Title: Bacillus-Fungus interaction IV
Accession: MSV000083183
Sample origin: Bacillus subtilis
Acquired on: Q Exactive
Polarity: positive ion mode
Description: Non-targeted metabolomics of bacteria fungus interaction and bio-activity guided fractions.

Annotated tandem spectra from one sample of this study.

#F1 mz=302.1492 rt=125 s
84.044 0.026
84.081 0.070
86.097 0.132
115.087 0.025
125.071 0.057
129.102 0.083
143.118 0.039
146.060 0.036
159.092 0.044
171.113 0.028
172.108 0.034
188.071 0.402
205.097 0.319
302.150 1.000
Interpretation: Composition C16H20N3O3+; not identified further. May be an in-source fragment.
Peaks: 84.044 = C4H6NO+ | 84.081 = C5H10N+ | 86.097 = C5H12N+ | 115.087 = C5H11N2O+ | 125.071 = C6H9N2O+ | 129.102 = C6H13N2O+ | 143.118 = C7H15N2O+ | 146.060 = C9H8NO+ | 159.092 = C10H11N2+ | 171.113 = C8H15N2O2+ | 172.108 = C7H14N3O2+ | 188.071 = C11H10NO2+ | 205.097 = C11H13N2O2+ (loss of C5H7NO) | 302.150 = precursor

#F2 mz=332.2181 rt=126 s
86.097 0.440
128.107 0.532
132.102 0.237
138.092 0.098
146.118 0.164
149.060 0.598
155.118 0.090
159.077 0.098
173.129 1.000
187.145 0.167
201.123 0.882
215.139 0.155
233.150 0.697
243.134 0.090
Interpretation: Ion C15H30N3O5+, likely [M+H]+ of C15H29N3O5; structure open.
Candidates for C15H29N3O5 [M+H]+, with the chance of each: Val-Thr-Ile, CCC(C)C(NC(=O)C(NC(=O)C(N)C(C)C)C(C)O)C(=O)O (0.08) | Val-Thr-Leu, CC(C)CC(NC(=O)C(NC(=O)C(N)C(C)C)C(C)O)C(=O)O (0.06) | not listed (0.86)
Peaks: 86.097 = C5H12N+ | 128.107 = C7H14NO+ | 132.102 = C6H14NO2+ | 138.092 = C8H12NO+ | 146.118 = C7H16NO2+ | 149.060 = C9H9O2+ | 155.118 = C8H15N2O+ | 159.077 = C6H11N2O3+ | 173.129 = C8H17N2O2+ | 187.145 = C9H19N2O2+ | 201.123 = C9H17N2O3+ | 215.139 = C10H19N2O3+ | 233.150 = C10H21N2O4+ (loss of C5H9NO) | 243.134 = C11H19N2O4+ (loss of C4H11NO)

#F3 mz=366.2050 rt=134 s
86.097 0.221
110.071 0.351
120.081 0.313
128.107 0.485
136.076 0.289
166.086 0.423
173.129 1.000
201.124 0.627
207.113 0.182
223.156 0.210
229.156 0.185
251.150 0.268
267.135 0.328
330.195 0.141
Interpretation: Ion C18H28N3O5+, likely [M+H]+ of C18H27N3O5; structure open.
Candidates for C18H27N3O5 [M+H]+, with the chance of each: Val-Thr-Phe, CC(C)C(N)C(=O)NC(C(=O)NC(Cc1ccccc1)C(=O)O)C(C)O (0.44) | not listed (0.56)
Peaks: 86.097 = C5H12N+ | 110.071 = C5H8N3+ | 120.081 = C8H10N+ | 128.107 = C7H14NO+ | 136.076 = C8H10NO+ | 166.086 = C9H12NO2+ | 173.129 = C8H17N2O2+ | 201.124 = C9H17N2O3+ | 207.113 = C11H15N2O2+ | 223.156 = C13H21NO2+• | 229.156 = C11H21N2O3+ | 267.135 = C13H19N2O4+ (loss of C5H9NO)

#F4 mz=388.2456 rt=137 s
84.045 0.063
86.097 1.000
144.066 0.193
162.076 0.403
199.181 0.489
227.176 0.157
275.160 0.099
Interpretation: Ion C18H34N3O6+, likely [M+H]+ of C18H33N3O6; structure open.
Peaks: 84.045 = C4H6NO+ | 86.097 = C5H12N+ | 144.066 = C6H10NO3+ | 162.076 = C6H12NO4+ | 199.181 = C11H23N2O+ | 227.176 = C12H23N2O2+ | 275.160 = C12H23N2O5+

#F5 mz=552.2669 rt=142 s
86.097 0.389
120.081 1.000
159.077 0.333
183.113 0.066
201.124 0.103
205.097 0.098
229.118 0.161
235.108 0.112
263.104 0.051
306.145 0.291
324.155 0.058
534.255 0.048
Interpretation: Ion C25H38N5O9+, likely [M+H]+ of C25H37N5O9; structure open.
Peaks: 86.097 = C5H12N+ | 120.081 = C8H10N+ | 159.077 = C6H11N2O3+ | 183.113 = C9H15N2O2+ | 201.124 = C9H17N2O3+ | 205.097 = C11H13N2O2+ | 229.118 = C10H17N2O4+ | 235.108 = C12H15N2O3+ | 263.104 = C13H15N2O4+ | 306.145 = C15H20N3O4+ | 324.155 = C15H22N3O5+ | 534.255 = C25H36N5O8+ (loss of H2O)
